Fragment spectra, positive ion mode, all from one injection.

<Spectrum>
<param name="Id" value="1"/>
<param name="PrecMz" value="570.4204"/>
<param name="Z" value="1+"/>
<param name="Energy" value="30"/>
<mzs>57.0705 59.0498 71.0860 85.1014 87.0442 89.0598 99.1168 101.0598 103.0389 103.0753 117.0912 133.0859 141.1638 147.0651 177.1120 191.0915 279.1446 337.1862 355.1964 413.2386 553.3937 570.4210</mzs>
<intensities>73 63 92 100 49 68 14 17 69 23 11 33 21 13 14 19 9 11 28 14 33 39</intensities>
<ann>"C4H9+" "C3H7O+" "C5H11+" "C6H13+" "C4H7O2+" "C4H9O2+" "C7H15+" "C5H9O2+" "C4H7O3+" "C5H11O2+" "C6H13O2+" "" "C10H21+" "C6H11O4+" "C8H17O4+" "C8H15O5+" "C12H23O7+" "" "C15H31O9+" "C18H37O10+ (loss of C10H23N)" "C28H57O10+ (loss of NH3)" "precursor"</ann>
</Spectrum>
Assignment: Likely formula C28H56O10 ([M+NH4]+, ion C28H60NO10+). Estimated probability 0.93. tR 14.1 min.

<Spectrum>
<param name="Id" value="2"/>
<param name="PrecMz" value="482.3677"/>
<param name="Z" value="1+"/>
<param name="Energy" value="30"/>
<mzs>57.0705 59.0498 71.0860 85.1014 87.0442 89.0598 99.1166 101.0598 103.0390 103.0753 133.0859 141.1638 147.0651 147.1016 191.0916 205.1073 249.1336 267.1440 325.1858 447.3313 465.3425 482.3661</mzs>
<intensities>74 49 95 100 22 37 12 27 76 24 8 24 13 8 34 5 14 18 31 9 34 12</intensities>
<ann>"C4H9+" "C3H7O+" "C5H11+" "C6H13+" "C4H7O2+" "C4H9O2+" "C7H15+" "C5H9O2+" "C4H7O3+" "C5H11O2+" "" "C10H21+" "C6H11O4+" "C7H15O3+" "C8H15O5+" "C9H17O5+" "C11H21O6+" "C11H23O7+" "C14H29O8+ (loss of C10H23N)" "C24H47O7+ (loss of H2O + NH3)" "C24H49O8+ (loss of NH3)" "precursor"</ann>
</Spectrum>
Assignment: Likely formula C24H48O8 ([M+NH4]+, ion C24H52NO8+). Class: Carboxylic acids and derivatives. Estimated probability 0.92. tR 14.1 min.

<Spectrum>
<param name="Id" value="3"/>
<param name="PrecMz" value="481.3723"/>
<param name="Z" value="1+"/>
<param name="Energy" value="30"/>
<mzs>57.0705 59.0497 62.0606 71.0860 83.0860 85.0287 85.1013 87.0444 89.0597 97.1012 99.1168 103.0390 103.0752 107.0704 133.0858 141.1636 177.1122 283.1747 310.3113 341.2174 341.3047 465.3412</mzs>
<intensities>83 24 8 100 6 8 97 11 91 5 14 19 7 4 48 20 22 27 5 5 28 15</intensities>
<ann>"C4H9+" "C3H7O+" "" "C5H11+" "C6H11+" "C4H5O2+" "C6H13+" "C4H7O2+" "C4H9O2+" "C7H13+" "C7H15+" "C4H7O3+" "C5H11O2+" "C4H11O3+" "" "C10H21+" "C8H17O4+" "C12H27O7+ (loss of C13H26O)" "" "C15H33O8+ (loss of C10H20)" "" "C24H49O8+ (loss of CH4)"</ann>
</Spectrum>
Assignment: Likely formula C25H52O8 ([M+H]+, ion C25H53O8+). Class: Organooxygen compounds. Estimated probability 0.92. tR 14.0 min.
Ranked candidates for C25H52O8 [M+H]+: CCCCCCCCCCCOCCOCCOCCOCCOCCOCCOCCO, p=0.30; something else, p=0.70

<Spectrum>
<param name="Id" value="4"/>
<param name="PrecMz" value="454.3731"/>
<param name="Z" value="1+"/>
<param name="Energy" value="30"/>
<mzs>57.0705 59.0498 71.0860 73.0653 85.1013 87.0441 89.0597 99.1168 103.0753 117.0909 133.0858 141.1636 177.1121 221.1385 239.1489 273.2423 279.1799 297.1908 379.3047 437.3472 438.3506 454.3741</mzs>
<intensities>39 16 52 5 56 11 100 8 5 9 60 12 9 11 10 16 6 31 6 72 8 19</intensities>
<ann>"C4H9+" "C3H7O+" "C5H11+" "C4H9O+" "C6H13+" "C4H7O2+" "C4H9O2+" "C7H15+" "C5H11O2+" "C6H13O2+" "" "C10H21+" "C8H17O4+" "C10H21O5+" "C10H23O6+" "" "" "C13H29O7+ (loss of C10H23N)" "C20H43O6+ (loss of C3H9NO)" "C23H49O7+ (loss of NH3)" "" "precursor"</ann>
</Spectrum>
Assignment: Likely formula C23H48O7 ([M+NH4]+, ion C23H52NO7+). Estimated probability 0.96. tR 13.7 min.
Ranked candidates for C23H48O7 [M+NH4]+: CCCCCCCCCCOCC(C)OCCOCCOCCOCCOCCO (in silico), p=0.17; something else, p=0.83

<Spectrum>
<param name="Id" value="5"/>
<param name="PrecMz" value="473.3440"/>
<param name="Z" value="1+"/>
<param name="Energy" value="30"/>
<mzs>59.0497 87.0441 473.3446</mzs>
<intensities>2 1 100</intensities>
<ann>"C3H7O+" "C4H7O2+" "precursor"</ann>
</Spectrum>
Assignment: Likely formula C24H50O7 ([M+Na]+, ion C24H50NaO7+). Class: Organooxygen compounds. This ion alone may not settle the call. Estimated probability 0.90. tR 14.4 min.

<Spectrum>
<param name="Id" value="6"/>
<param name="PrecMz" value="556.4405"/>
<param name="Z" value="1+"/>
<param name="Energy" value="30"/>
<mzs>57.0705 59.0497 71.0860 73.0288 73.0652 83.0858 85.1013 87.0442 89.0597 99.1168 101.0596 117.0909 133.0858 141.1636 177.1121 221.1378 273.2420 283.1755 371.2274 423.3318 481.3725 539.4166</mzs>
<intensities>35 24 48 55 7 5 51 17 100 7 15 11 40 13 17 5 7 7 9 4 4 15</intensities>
<ann>"C4H9+" "C3H7O+" "C5H11+" "C3H5O2+" "C4H9O+" "C6H11+" "C6H13+" "C4H7O2+" "C4H9O2+" "C7H15+" "C5H9O2+" "C6H13O2+" "" "C10H21+" "C8H17O4+" "C10H21O5+" "C16H33O3+" "C12H27O7+" "C16H35O9+ (loss of C12H27N)" "C22H47O7+ (loss of C6H15NO2)" "C25H53O8+ (loss of C3H9NO)" "C28H59O9+ (loss of NH3)"</ann>
</Spectrum>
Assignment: Likely formula C28H58O9 ([M+NH4]+, ion C28H62NO9+). Estimated probability 0.97. tR 14.0 min.
Ranked candidates for C28H58O9 [M+NH4]+: CCCCCCCCCCOCC(C)OCC(C)OCCOCCOCCOCCOCCOCCO, p=0.43; Octaethylene glycol monododecyl ether, CCCCCCCCCCCCOCCOCCOCCOCCOCCOCCOCCOCCO, p=0.05; something else, p=0.52

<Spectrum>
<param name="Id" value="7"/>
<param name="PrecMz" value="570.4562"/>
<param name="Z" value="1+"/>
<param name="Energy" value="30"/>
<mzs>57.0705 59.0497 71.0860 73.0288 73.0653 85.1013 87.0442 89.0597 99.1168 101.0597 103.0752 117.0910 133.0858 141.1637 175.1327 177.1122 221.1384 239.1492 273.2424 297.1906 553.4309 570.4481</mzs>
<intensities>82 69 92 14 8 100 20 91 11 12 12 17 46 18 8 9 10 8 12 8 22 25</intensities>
<ann>"C4H9+" "C3H7O+" "C5H11+" "C3H5O2+" "C4H9O+" "C6H13+" "C4H7O2+" "C4H9O2+" "C7H15+" "C5H9O2+" "C5H11O2+" "C6H13O2+" "" "C10H21+" "C9H19O3+" "C8H17O4+" "C10H21O5+" "C10H23O6+" "C16H33O3+" "C13H29O7+" "C29H61O9+ (loss of NH3)" ""</ann>
</Spectrum>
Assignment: Likely formula C29H60O9 ([M+NH4]+, ion C29H64NO9+). Class: Organooxygen compounds. Estimated probability 0.96. tR 14.4 min.
Ranked candidates for C29H60O9 [M+NH4]+: CCCCCCCCCCOCC(C)OCC(C)OCC(C)OCCOCCOCCOCCOCCO (in silico), p=0.21; something else, p=0.79

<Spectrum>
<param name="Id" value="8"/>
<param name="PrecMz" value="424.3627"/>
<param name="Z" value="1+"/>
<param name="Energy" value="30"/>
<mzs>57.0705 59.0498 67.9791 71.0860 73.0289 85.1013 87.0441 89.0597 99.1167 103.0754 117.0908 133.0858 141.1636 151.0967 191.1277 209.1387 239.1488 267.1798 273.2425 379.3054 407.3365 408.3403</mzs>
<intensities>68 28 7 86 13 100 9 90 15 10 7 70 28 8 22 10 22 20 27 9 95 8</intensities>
<ann>"C4H9+" "C3H7O+" "" "C5H11+" "C3H5O2+" "C6H13+" "C4H7O2+" "" "C7H15+" "C5H11O2+" "C6H13O2+" "" "C10H21+" "C6H15O4+" "C9H19O4+" "C9H21O5+" "C10H23O6+ (loss of C12H27N)" "C12H27O6+ (loss of C10H23N)" "" "C20H43O6+ (loss of C2H7N)" "C22H47O6+ (loss of NH3)" ""</ann>
</Spectrum>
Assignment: Likely formula C22H46O6 ([M+NH4]+, ion C22H50NO6+). Estimated probability 0.94. tR 14.2 min.

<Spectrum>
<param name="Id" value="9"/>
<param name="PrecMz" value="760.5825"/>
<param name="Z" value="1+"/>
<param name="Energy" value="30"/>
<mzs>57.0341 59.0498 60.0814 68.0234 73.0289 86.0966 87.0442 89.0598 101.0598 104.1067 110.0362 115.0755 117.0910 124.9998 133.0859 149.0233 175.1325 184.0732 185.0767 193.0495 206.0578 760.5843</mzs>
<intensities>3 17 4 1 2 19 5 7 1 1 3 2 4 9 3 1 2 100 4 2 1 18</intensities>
<ann>"" "C3H7O+" "C3H10N+" "" "" "C5H12N+" "C4H7O2+" "" "" "" "" "" "C6H13O2+" "C2H6O4P+" "" "" "" "C5H15NO4P+" "" "" "" "precursor"</ann>
</Spectrum>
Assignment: Level 3: PC 34:1 | C42H82NO8P | [M+H]+. tR 14.3 min.

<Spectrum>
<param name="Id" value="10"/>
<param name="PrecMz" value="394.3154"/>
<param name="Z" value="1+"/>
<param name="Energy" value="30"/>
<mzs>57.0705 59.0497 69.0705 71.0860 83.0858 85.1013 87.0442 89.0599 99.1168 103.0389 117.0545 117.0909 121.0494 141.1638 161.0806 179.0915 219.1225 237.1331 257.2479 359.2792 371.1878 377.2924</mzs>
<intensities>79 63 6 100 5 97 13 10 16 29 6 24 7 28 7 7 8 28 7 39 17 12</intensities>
<ann>"C4H9+" "C3H7O+" "C5H9+" "C5H11+" "C6H11+" "C6H13+" "C4H7O2+" "C4H9O2+" "C7H15+" "C4H7O3+" "C5H9O3+" "C6H13O2+" "C4H9O4+" "C10H21+" "C7H13O4+" "C7H15O5+" "" "C10H21O6+ (loss of C10H23N)" "C16H33O2+ (loss of C4H11NO4)" "C20H39O5+ (loss of H2O + NH3)" "" ""</ann>
</Spectrum>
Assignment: Likely formula C20H40O6 ([M+NH4]+, ion C20H44NO6+). Estimated probability 0.95. tR 14.2 min.

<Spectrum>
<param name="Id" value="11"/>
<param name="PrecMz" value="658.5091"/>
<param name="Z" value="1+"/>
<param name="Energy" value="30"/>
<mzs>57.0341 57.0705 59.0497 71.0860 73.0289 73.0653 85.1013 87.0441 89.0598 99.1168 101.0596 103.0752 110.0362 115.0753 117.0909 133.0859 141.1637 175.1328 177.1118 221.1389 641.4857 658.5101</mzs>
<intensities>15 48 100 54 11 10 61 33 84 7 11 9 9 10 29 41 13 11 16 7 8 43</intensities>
<ann>"C3H5O+" "C4H9+" "C3H7O+" "C5H11+" "C3H5O2+" "C4H9O+" "C6H13+" "C4H7O2+" "C4H9O2+" "C7H15+" "C5H9O2+" "C5H11O2+" "" "C6H11O2+" "C6H13O2+" "" "C10H21+" "C9H19O3+" "C8H17O4+" "C10H21O5+" "C33H69O11+ (loss of NH3)" "precursor"</ann>
</Spectrum>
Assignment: Likely formula C33H68O11 ([M+NH4]+, ion C33H72NO11+). Class: Organooxygen compounds. Estimated probability 0.93. tR 14.4 min.
Ranked candidates for C33H68O11 [M+NH4]+: CCCCCCCCCCOCC(C)OCC(C)OCC(C)OCCOCCOCCOCCOCCOCCOCCO, p=0.49; something else, p=0.51

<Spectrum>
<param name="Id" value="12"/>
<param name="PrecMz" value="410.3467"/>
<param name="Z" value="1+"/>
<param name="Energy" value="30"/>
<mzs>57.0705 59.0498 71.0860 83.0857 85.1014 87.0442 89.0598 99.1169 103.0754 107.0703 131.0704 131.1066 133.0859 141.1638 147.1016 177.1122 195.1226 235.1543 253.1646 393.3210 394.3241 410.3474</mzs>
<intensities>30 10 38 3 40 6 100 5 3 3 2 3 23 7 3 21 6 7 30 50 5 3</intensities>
<ann>"C4H9+" "C3H7O+" "C5H11+" "" "C6H13+" "C4H7O2+" "" "C7H15+" "" "" "" "" "" "C10H21+" "" "" "C8H19O5+" "" "C11H25O6+ (loss of C10H23N)" "C21H45O6+ (loss of NH3)" "" "precursor"</ann>
</Spectrum>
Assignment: Likely formula C21H44O6 ([M+NH4]+, ion C21H48NO6+). Estimated probability 0.98. tR 13.8 min.
Ranked candidates for C21H44O6 [M+NH4]+: CCCCCCCCCCOCCCOCCOCCOCCOCCO (in silico), p=0.06; CCCCCCCCCCOCC(C)OCCOCCOCCOCCO (in silico), p=0.05; something else, p=0.89

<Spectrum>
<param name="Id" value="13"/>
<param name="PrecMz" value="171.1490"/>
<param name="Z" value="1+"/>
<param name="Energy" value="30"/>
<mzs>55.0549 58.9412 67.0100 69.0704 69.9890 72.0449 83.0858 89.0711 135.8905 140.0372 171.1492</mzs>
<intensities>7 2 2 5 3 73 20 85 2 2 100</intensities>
<ann>"C4H7+ (loss of C5H12N2O)" "" "" "C5H9+ (loss of C4H10N2O)" "" "C3H6NO+ (loss of C6H13N)" "C6H11+ (loss of C3H8N2O)" "C3H9N2O+ (loss of C6H10)" "" "" "precursor"</ann>
</Spectrum>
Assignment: Likely formula C9H18N2O ([M+H]+, ion C9H19N2O+). Estimated probability 0.90. tR 14.1 min.
Ranked candidates for C9H18N2O [M+H]+: 3-Cyclohexyl-1,1-dimethylurea, CN(C)C(=O)NC1CCCCC1, p=0.28; something else, p=0.72

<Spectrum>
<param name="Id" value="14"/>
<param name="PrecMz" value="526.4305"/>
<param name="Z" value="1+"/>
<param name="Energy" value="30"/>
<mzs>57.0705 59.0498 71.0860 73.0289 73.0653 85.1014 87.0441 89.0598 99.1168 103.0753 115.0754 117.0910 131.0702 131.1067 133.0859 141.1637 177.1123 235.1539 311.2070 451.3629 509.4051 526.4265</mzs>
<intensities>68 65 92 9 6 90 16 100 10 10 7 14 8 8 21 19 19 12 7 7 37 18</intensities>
<ann>"C4H9+" "C3H7O+" "C5H11+" "C3H5O2+" "C4H9O+" "C6H13+" "C4H7O2+" "" "C7H15+" "C5H11O2+" "C6H11O2+" "C6H13O2+" "C6H11O3+" "C7H15O2+" "" "C10H21+" "" "C11H23O5+" "C14H31O7+" "C24H51O7+ (loss of C3H9NO)" "C27H57O8+ (loss of NH3)" "precursor"</ann>
</Spectrum>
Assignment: Likely formula C27H56O8 ([M+NH4]+, ion C27H60NO8+). Class: Organooxygen compounds. Estimated probability 0.93. tR 14.4 min.
Ranked candidates for C27H56O8 [M+NH4]+: CCCCCCCCCCOCC(C)OCC(C)OCC(C)OCCOCCOCCOCCO (in silico), p=0.18; something else, p=0.82

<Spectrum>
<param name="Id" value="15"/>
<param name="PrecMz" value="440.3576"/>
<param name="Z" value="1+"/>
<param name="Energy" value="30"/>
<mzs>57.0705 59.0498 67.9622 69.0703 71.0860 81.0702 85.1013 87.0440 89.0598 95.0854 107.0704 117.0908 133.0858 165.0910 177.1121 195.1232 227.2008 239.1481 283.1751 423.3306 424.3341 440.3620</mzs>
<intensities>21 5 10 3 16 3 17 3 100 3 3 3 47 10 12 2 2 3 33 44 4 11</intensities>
<ann>"C4H9+" "C3H7O+" "" "" "C5H11+" "" "C6H13+" "" "C4H9O2+" "" "" "" "" "C10H13O2+" "C8H17O4+" "" "" "" "C12H27O7+ (loss of C10H23N)" "C22H47O7+ (loss of NH3)" "" "precursor"</ann>
</Spectrum>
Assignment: Likely formula C22H46O7 ([M+NH4]+, ion C22H50NO7+). Estimated probability 0.95. tR 13.8 min.
Ranked candidates for C22H46O7 [M+NH4]+: CCCCCCCCCCOCCOCCOCCOCCOCCOCCO, p=0.45; CC(C)CCCCCCCOCCOCCOCCOCCOCCOCCO, p=0.06; something else, p=0.49

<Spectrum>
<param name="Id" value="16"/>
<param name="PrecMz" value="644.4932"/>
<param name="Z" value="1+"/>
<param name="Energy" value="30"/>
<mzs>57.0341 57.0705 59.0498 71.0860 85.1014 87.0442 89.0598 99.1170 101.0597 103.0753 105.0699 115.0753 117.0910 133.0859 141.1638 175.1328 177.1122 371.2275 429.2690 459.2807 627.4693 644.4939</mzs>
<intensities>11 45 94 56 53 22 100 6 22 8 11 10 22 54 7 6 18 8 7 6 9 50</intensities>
<ann>"C3H5O+" "C4H9+" "C3H7O+" "C5H11+" "C6H13+" "C4H7O2+" "C4H9O2+" "C7H15+" "C5H9O2+" "C5H11O2+" "C8H9+" "C6H11O2+" "C6H13O2+" "" "C10H21+" "C9H19O3+" "C8H17O4+" "C16H35O9+" "C19H41O10+" "C20H43O11+ (loss of C12H27N)" "C32H67O11+ (loss of NH3)" "precursor"</ann>
</Spectrum>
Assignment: Likely formula C32H66O11 ([M+NH4]+, ion C32H70NO11+). Estimated probability 0.93. tR 14.3 min.
Ranked candidates for C32H66O11 [M+NH4]+: CCCCCCCCCCCCOCCOCCOCCOCCOCCOCCOCCOCCOCCOCCO, p=0.53; something else, p=0.47

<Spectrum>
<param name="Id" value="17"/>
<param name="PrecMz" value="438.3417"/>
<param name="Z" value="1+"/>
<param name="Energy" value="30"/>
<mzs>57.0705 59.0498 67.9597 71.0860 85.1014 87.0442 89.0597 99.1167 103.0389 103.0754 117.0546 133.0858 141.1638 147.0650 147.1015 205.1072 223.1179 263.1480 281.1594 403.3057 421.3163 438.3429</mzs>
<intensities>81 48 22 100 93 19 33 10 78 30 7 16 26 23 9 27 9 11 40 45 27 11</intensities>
<ann>"C4H9+" "C3H7O+" "" "C5H11+" "C6H13+" "C4H7O2+" "C4H9O2+" "C7H15+" "C4H7O3+" "C5H11O2+" "C5H9O3+" "" "C10H21+" "C6H11O4+" "C7H15O3+" "C9H17O5+" "C9H19O6+" "" "C12H25O7+ (loss of C10H23N)" "C22H43O6+ (loss of H2O + NH3)" "C22H45O7+ (loss of NH3)" "precursor"</ann>
</Spectrum>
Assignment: Likely formula C22H44O7 ([M+NH4]+, ion C22H48NO7+). Estimated probability 0.87. tR 14.1 min.

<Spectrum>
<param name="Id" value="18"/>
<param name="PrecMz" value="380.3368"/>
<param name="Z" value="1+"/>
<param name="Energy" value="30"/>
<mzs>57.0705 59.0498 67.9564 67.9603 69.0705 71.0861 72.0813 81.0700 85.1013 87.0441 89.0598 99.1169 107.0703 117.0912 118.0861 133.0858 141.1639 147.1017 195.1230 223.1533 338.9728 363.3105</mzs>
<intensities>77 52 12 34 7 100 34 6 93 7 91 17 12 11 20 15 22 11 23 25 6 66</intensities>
<ann>"C4H9+" "C3H7O+" "" "" "C5H9+" "C5H11+" "" "C6H9+" "C6H13+" "C4H7O2+" "" "C7H15+" "C4H11O3+" "C6H13O2+" "" "" "C10H21+" "C7H15O3+" "C8H19O5+ (loss of C12H27N)" "C10H23O5+ (loss of C10H23N)" "" "C20H43O5+ (loss of NH3)"</ann>
</Spectrum>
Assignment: The ion is C20H46NO5+. Estimated probability 0.98. tR 14.5 min.

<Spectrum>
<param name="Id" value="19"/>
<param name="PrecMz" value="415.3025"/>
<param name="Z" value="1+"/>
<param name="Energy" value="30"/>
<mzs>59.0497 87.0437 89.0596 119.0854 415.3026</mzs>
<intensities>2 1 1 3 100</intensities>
<ann>"C3H7O+" "C4H7O2+" "" "C9H11+" "precursor"</ann>
</Spectrum>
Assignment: Likely formula C21H44O6 ([M+Na]+, ion C21H44NaO6+). Class: Organooxygen compounds. This ion alone may not settle the call. Estimated probability 0.91. tR 14.1 min.

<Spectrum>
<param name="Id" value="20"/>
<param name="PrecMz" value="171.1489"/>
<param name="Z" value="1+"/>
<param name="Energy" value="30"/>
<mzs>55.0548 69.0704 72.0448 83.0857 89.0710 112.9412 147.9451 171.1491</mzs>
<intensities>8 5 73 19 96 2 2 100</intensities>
<ann>"C4H7+ (loss of C5H12N2O)" "C5H9+ (loss of C4H10N2O)" "C3H6NO+ (loss of C6H13N)" "C6H11+ (loss of C3H8N2O)" "C3H9N2O+ (loss of C6H10)" "" "" "precursor"</ann>
</Spectrum>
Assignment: Likely formula C9H18N2O ([M+H]+, ion C9H19N2O+). Estimated probability 0.90. tR 13.7 min.
Ranked candidates for C9H18N2O [M+H]+: 3-Cyclohexyl-1,1-dimethylurea, CN(C)C(=O)NC1CCCCC1, p=0.28; something else, p=0.72

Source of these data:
Acquired on: Thermo Scientific Q Exactive Plus
